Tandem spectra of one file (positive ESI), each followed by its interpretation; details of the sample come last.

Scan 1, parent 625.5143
strong (>30%): 91.0539 [C7H7+] 95.0851 [C7H11+] 109.1007 [C8H13+] 119.0850 [C9H11+] 131.0849 [C10H11+] 341.3032 [C21H41O3+] 625.5153 [precursor]
medium (5-30%): 93.0695 [C7H9+] 95.0489 [C6H7O+] 97.0646 [C6H9O+] 97.1008 [C7H13+] 105.0694 [C8H9+] 107.0851 [C8H11+] 111.1161 [C8H15+] 117.0692 [C9H9+] 121.1005 [C9H13+] 123.0800 [C8H11O+] 123.1162 [C9H15+] 129.0693 [C10H9+] 133.1005 [C10H13+] 135.1160 [C10H15+] 137.1312 [C10H17+] 143.0847 [C11H11+] 145.1004 [C11H13+] 147.1159 [C11H15+] 157.0998 [C12H13+] 159.1157 [C12H15+] 161.1313 [C12H17+] 171.1166 [C13H15+] 173.1311 [C13H17+] 185.1308 [C14H17+] 201.1622 [C15H21+] 203.1787 [C15H23+] 267.2661 [C18H35O+] 339.2880 [C21H39O3+] 395.3123 [C24H43O4+]
Result: Likely formula C41H70O5 ([M+H-H2O]+, ion C41H69O4+). Likely class: Glycerolipids. Elutes at 2767 s.

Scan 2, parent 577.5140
strong (>30%): 95.0851 [C7H11+] 109.1006 [C8H13+] 577.5148 [precursor]
medium (5-30%): 93.0695 [C7H9+] 97.1007 [C7H13+] 111.1164 [C8H15+] 121.1005 [C9H13+] 123.1161 [C9H15+] 135.1161 [C10H15+] 137.1316 [C10H17+] 149.1314 [C11H17+] 163.1474 [C12H19+] 239.2354 [C16H31O+] 247.2405 [C18H31+] 265.2508 [C18H33O+]
weak (<5%): 99.0801 [C6H11O+] 107.0850 [C8H11+] 113.0951 125.1317 [C9H17+] 151.1469 [C11H19+] 165.1626 [C12H21+] 177.1635 [C13H21+] 221.2252 [C16H29+]
Result: The ion is C37H69O4+. Elutes at 2774 s.

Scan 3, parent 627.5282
strong (>30%): 93.0694 [C7H9+] 95.0851 [C7H11+] 109.1006 [C8H13+] 121.1004 [C9H13+] 627.5289 [precursor]
medium (5-30%): 91.0537 [C7H7+] 97.1007 [C7H13+] 99.0800 [C6H11O+] 105.0694 [C8H9+] 107.0850 [C8H11+] 111.1164 [C8H15+] 117.0692 [C9H9+] 119.0849 [C9H11+] 123.1161 [C9H15+] 131.0846 [C10H11+] 133.1003 [C10H13+] 135.1159 [C10H15+] 137.1314 [C10H17+] 145.1002 [C11H13+] 147.1161 [C11H15+] 149.1315 [C11H17+] 151.1470 [C11H19+] 159.1160 [C12H15+] 161.1316 [C12H17+] 163.1469 [C12H19+] 173.1315 [C13H17+] 175.1469 [C13H19+] 203.1784 [C15H23+] 239.2355 [C16H31O+] 247.2402 [C18H31+] 265.2501 [C18H33O+] 339.2865 [C21H39O3+] 342.3065
weak (<5%): 97.0643 [C6H9O+] 184.0717 187.1468 [C14H19+]
Result: Likely formula C41H72O5 ([M+H-H2O]+, ion C41H71O4+). Likely class: Glycerolipids. Elutes at 2778 s.

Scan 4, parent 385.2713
strong (>30%): 91.0538 [C7H7+] 93.0694 [C7H9+] 95.0851 [C7H11+] 105.0694 [C8H9+] 107.0850 [C8H11+] 117.0692 [C9H9+] 119.0849 [C9H11+] 131.0848 [C10H11+] 133.1005 [C10H13+] 145.1002 [C11H13+]
medium (5-30%): 95.0488 [C6H7O+] 109.0644 [C7H9O+] 109.1006 [C8H13+] 121.1005 [C9H13+] 129.0691 [C10H9+] 135.1163 [C10H15+] 141.0688 [C11H9+] 143.0845 [C11H11+] 147.1158 [C11H15+] 155.0844 [C12H11+] 157.1002 [C12H13+] 159.1158 [C12H15+] 161.1316 [C12H17+] 171.1159 [C13H15+] 173.1313 [C13H17+] 183.1155 [C14H15+] 185.1308 [C14H17+] 311.2346 [C22H31O+ (C3H6O2 lost)] 385.2712 [precursor]
weak (<5%): 103.0748 [C5H11O2+] 121.0637 [C8H9O+] 129.0537 135.0796 [C9H11O+] 187.1465 [C14H19+] 201.1621 [C15H21+] 293.2245 [C22H29+ (C3H8O3 lost)]
Result: The ion is C25H37O3+. Elutes at 2779 s.

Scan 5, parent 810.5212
strong (>30%): 184.0722 341.3031 [C21H41O3+] 625.5150
medium (5-30%): 91.0537 [C7H7+] 93.0693 [C7H9+] 95.0851 [C7H11+] 97.1009 [C7H13+] 105.0696 [C8H9+] 109.1006 [C8H13+] 117.0694 [C9H9+] 119.0850 [C9H11+] 121.1006 [C9H13+] 131.0848 [C10H11+] 133.1004 [C10H13+] 145.1002 [C11H13+] 147.1161 [C11H15+] 159.1151 [C12H15+] 201.1621 [C15H21+] 339.2883 [C21H39O3+]
weak (<5%): 107.0852 111.1168 123.1162 [C9H15+] 129.0693 135.1166 [C10H15+] 155.0098 161.1323 173.1312 [C13H17+] 185.1319 [C14H17+] 267.2661 354.2996 [C21H40NO3+] 359.2513 372.2541 395.3136
Result: Lipid: PS 38:5 (C44H76NO10P, [M+H]+). Elutes at 2794 s.

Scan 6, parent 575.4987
strong (>30%): 575.5001 [precursor]
medium (5-30%): 95.0851 [C7H11+] 97.1006 [C7H13+] 109.1006 [C8H13+] 123.1162 [C9H15+] 239.2350 [C16H31O+] 263.2351 [C18H31O+]
weak (<5%): 91.0539 [C7H7+] 93.0692 [C7H9+] 99.0797 [C6H11O+] 105.0694 [C8H9+] 107.0849 [C8H11+] 111.1162 [C8H15+] 119.0850 [C9H11+] 121.1006 [C9H13+] 125.1319 [C9H17+] 133.1005 [C10H13+] 135.1160 [C10H15+] 137.1316 [C10H17+] 147.1154 [C11H15+] 149.1315 [C11H17+] 151.1472 [C11H19+] 153.1267 161.1314 [C12H17+] 163.1471 [C12H19+] 165.1626 [C12H21+] 175.1467 [C13H19+] 189.1618 193.1567 [C13H21O+] 221.2249 [C16H29+] 245.2250 [C18H29+] 313.2722 [C19H37O3+] 319.2628 [C21H35O2+]
Result: The ion is C37H67O4+. Likely class: Glycerolipids. Elutes at 2807 s.

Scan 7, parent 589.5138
strong (>30%): 95.0851 [C7H11+] 109.1006 [C8H13+] 123.1161 [C9H15+] 589.5150 [precursor]
medium (5-30%): 91.0538 [C7H7+] 93.0694 [C7H9+] 97.1007 [C7H13+] 107.0849 [C8H11+] 111.1164 [C8H15+] 121.1005 [C9H13+] 133.1002 [C10H13+] 135.1158 [C10H15+] 137.1318 [C10H17+] 147.1156 [C11H15+] 149.1319 [C11H17+] 151.1473 [C11H19+] 161.1315 [C12H17+] 163.1475 [C12H19+] 175.1469 [C13H19+] 253.2514 [C17H33O+] 263.2350 [C18H31O+]
weak (<5%): 105.0696 [C8H9+] 111.0802 [C7H11O+] 119.0850 [C9H11+] 153.1261 [C10H17O+] 165.1626 177.1635 184.0703 189.1633 [C14H21+] 235.2399 245.2249 [C18H29+]
Result: The ion is C38H69O4+. Likely class: Glycerolipids. Elutes at 2814 s.

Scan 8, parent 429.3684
strong (>30%): 165.0900 [C10H13O2+] 429.3703 [precursor]
medium (5-30%): 149.0953 [C10H13O+] 163.1109 [C11H15O+] 175.1107 [C12H15O+] 177.0899 [C11H13O2+] 191.1055 [C12H15O2+] 205.1212 [C13H17O2+] 219.1367 [C14H19O2+] 233.1522 [C15H21O2+] 401.3399 [C27H45O2+ (C2H4 lost)]
weak (<5%): 95.0852 201.1263 247.1680 261.1833 275.1990 289.2147 [C19H29O2+] 303.2303 [C20H31O2+] 411.3595
Result: The ion is C29H49O2+. Likely class: Prenol lipids. Elutes at 2817 s.

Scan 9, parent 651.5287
strong (>30%): 91.0538 [C7H7+] 93.0694 [C7H9+] 95.0851 [C7H11+] 97.1007 [C7H13+] 105.0693 [C8H9+] 109.1006 [C8H13+] 117.0692 [C9H9+] 119.0849 [C9H11+] 131.0848 [C10H11+] 133.1004 [C10H13+] 145.1003 [C11H13+] 651.5295 [precursor]
medium (5-30%): 107.0850 [C8H11+] 111.1163 [C8H15+] 121.1005 [C9H13+] 123.1162 [C9H15+] 128.0608 129.0691 [C10H9+] 135.1160 [C10H15+] 137.1318 [C10H17+] 141.0694 [C11H9+] 143.0846 [C11H11+] 147.1159 [C11H15+] 155.0847 [C12H11+] 157.1006 [C12H13+] 159.1160 [C12H15+] 161.1312 [C12H17+] 169.0998 [C13H13+] 171.1158 [C13H15+] 173.1314 [C13H17+] 183.1154 [C14H15+] 184.0721 [C9H12O4+•] 185.1310 [C14H17+] 201.1619 [C15H21+] 267.2663 [C18H35O+] 341.3029 [C21H41O3+]
Result: The ion is C43H71O4+. Likely class: Glycerolipids. Elutes at 2823 s.

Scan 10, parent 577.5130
strong (>30%): 95.0850 [C7H11+] 109.1006 [C8H13+] 577.5149 [precursor]
medium (5-30%): 93.0693 [C7H9+] 97.1006 [C7H13+] 111.1162 [C8H15+] 121.1004 [C9H13+] 123.1161 [C9H15+] 135.1159 [C10H15+] 137.1315 [C10H17+] 149.1313 [C11H17+] 151.1470 [C11H19+] 239.2354 [C16H31O+] 247.2404 [C18H31+] 265.2507 [C18H33O+]
weak (<5%): 107.0849 [C8H11+] 111.0798 125.1317 [C9H17+] 153.1266 163.1469 [C12H19+] 165.1627 [C12H21+] 177.1626 237.2195 [C16H29O+]
Result: Likely formula C37H70O5 ([M+H-H2O]+, ion C37H69O4+). Likely class: Glycerolipids. Elutes at 2836 s.

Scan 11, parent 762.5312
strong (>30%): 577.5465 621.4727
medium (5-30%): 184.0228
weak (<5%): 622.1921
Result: No annotation. Elutes at 2838 s.

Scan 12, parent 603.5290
strong (>30%): 95.0851 [C7H11+] 109.1006 [C8H13+] 121.1005 [C9H13+] 135.1160 [C10H15+] 265.2509 [C18H33O+] 603.5305 [precursor]
medium (5-30%): 93.0694 [C7H9+] 97.1007 [C7H13+] 107.0849 [C8H11+] 111.1162 [C8H15+] 123.1161 [C9H15+] 137.1317 [C10H17+] 149.1315 [C11H17+] 151.1471 [C11H19+] 163.1469 [C12H19+] 165.1627 [C12H21+] 247.2404 [C18H31+]
weak (<5%): 91.0539 97.0643 111.0798 [C7H11O+] 113.0952 125.1318 [C9H17+] 127.1113 139.1109 [C9H15O+] 153.1266 [C10H17O+] 167.1426 177.1622 [C13H21+] 191.1775 [C14H23+] 205.1940 [C15H25+]
Result: Likely formula C39H72O5 ([M+H-H2O]+, ion C39H71O4+). Likely class: Glycerolipids. Elutes at 2839 s.

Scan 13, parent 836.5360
strong (>30%): 184.0721 651.5297
medium (5-30%): 91.0538 [C7H7+] 93.0695 [C7H9+] 95.0850 [C7H11+] 109.1007 [C8H13+] 119.0851 [C9H11+] 131.0846 [C10H11+] 145.1006 [C11H13+] 341.3028 [C21H41O3+]
weak (<5%): 97.1009 105.0694 [C8H9+] 107.0850 [C8H11+] 117.0692 121.1002 133.1009 [C10H13+] 159.1160 354.2985 385.2711
Result: phosphatidylserine; PS 40:6; C46H78NO10P; [M+H]+. Elutes at 2842 s.

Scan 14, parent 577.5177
strong (>30%): 95.0850 [C7H11+] 97.1007 [C7H13+] 109.1006 [C8H13+] 121.1005 [C9H13+] 135.1159 [C10H15+] 577.5152 [precursor]
medium (5-30%): 93.0693 [C7H9+] 107.0849 [C8H11+] 111.1163 [C8H15+] 123.1162 [C9H15+] 137.1314 [C10H17+] 149.1314 [C11H17+] 151.1471 [C11H19+] 165.1629 [C12H21+] 239.2354 [C16H31O+] 247.2402 [C18H31+] 265.2507 [C18H33O+]
weak (<5%): 125.1320 [C9H17+] 153.1263 163.1467 [C12H19+] 221.2252
Result: The ion is C37H69O4+. Likely class: Glycerolipids. Elutes at 2901 s.

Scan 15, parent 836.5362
strong (>30%): 651.5298
medium (5-30%): 91.0536 [C7H7+] 93.0694 [C7H9+] 95.0850 [C7H11+] 105.0691 [C8H9+] 109.1009 [C8H13+] 117.0697 [C9H9+] 119.0847 [C9H11+] 123.1164 [C9H15+] 131.0845 [C10H11+] 145.1006 [C11H13+] 159.1158 [C12H15+] 184.0727 201.1630 [C15H21+] 341.3033 [C21H41O3+] 385.2724 [C25H37O3+] 398.2717
weak (<5%): 107.0849 [C8H11+] 111.1453 121.1002 [C9H13+] 133.1010 [C10H13+] 135.1156 293.0361 464.8471 530.1562 679.1082 691.3557 789.7728
Result: Fragments are those of a phosphatidylserine. Mass fits PS 40:6, C46H78NO10P, as [M+H]+. Elutes at 2903 s.

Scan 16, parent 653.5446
strong (>30%): 91.0538 [C7H7+] 93.0694 [C7H9+] 95.0851 [C7H11+] 97.1007 [C7H13+] 105.0694 [C8H9+] 107.0850 [C8H11+] 109.1006 [C8H13+] 117.0692 [C9H9+] 119.0849 [C9H11+] 131.0848 [C10H11+] 133.1004 [C10H13+] 145.1003 [C11H13+] 653.5453 [precursor]
medium (5-30%): 95.0489 [C6H7O+] 99.0800 [C6H11O+] 111.1163 [C8H15+] 121.1005 [C9H13+] 123.1161 [C9H15+] 129.0692 [C10H9+] 135.1160 [C10H15+] 137.1316 [C10H17+] 143.0846 [C11H11+] 147.1160 [C11H15+] 157.0998 [C12H13+] 159.1157 [C12H15+] 161.1316 [C12H17+] 171.1157 [C13H15+] 173.1315 [C13H17+] 184.0719 [C9H12O4+•] 185.1317 [C14H17+] 187.1469 [C14H19+] 199.1463 [C15H19+] 201.1622 [C15H21+] 267.2663 [C18H35O+] 341.3028 [C21H41O3+]
weak (<5%): 249.2558 [C18H33+]
Result: The ion is C43H73O4+. Likely class: Glycerolipids. Elutes at 2957 s.

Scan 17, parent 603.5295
strong (>30%): 95.0850 [C7H11+] 109.1005 [C8H13+] 123.1161 [C9H15+] 603.5305 [precursor]
medium (5-30%): 91.0537 [C7H7+] 93.0695 [C7H9+] 97.1007 [C7H13+] 105.0693 [C8H9+] 107.0849 [C8H11+] 111.1162 [C8H15+] 119.0846 [C9H11+] 121.1005 [C9H13+] 133.1004 [C10H13+] 135.1161 [C10H15+] 137.1314 [C10H17+] 147.1157 [C11H15+] 149.1313 [C11H17+] 151.1472 [C11H19+] 161.1315 [C12H17+] 163.1469 [C12H19+] 175.1467 [C13H19+] 245.2251 [C18H29+] 263.2351 [C18H31O+] 267.2660 [C18H35O+]
weak (<5%): 153.1251 177.1616
Result: Likely formula C39H72O5 ([M+H-H2O]+, ion C39H71O4+). Likely class: Glycerolipids. Elutes at 2962 s.

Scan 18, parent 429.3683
strong (>30%): 165.0899 [C10H13O2+]
medium (5-30%): 149.0951 [C10H13O+] 163.1107 [C11H15O+] 175.1107 [C12H15O+] 177.0898 [C11H13O2+] 191.1053 [C12H15O2+] 205.1209 [C13H17O2+] 219.1366 [C14H19O2+] 233.1520 [C15H21O2+] 429.3694 [precursor]
weak (<5%): 95.0851 109.1007 201.1261 [C14H17O+] 247.1675 275.1990 289.2148 303.2304 401.3393
Result: The ion is C29H49O2+. Elutes at 3013 s.

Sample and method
Organism or sample type: Mus musculus
Preparation in this study: Modified Folch chloroform-methanol-water extraction; lipid layer in methanol; nanoUPLC HSS T3 column, 90 min gradient; Velos Orbitrap, HCD and CID, positive mode.
Study design: Lipidomics of mouse lungs during normal postnatal development, comparing post-natal day 7, day 14 and adult animals. Lipid fractions from a modified Folch extraction were analysed by LC-MS/MS.
Sample metadata: material: lung; method: LC-MS/MS lipidomics, HSS T3 column, Velos Orbitrap, positive mode; strain: C57BL/6J
Title: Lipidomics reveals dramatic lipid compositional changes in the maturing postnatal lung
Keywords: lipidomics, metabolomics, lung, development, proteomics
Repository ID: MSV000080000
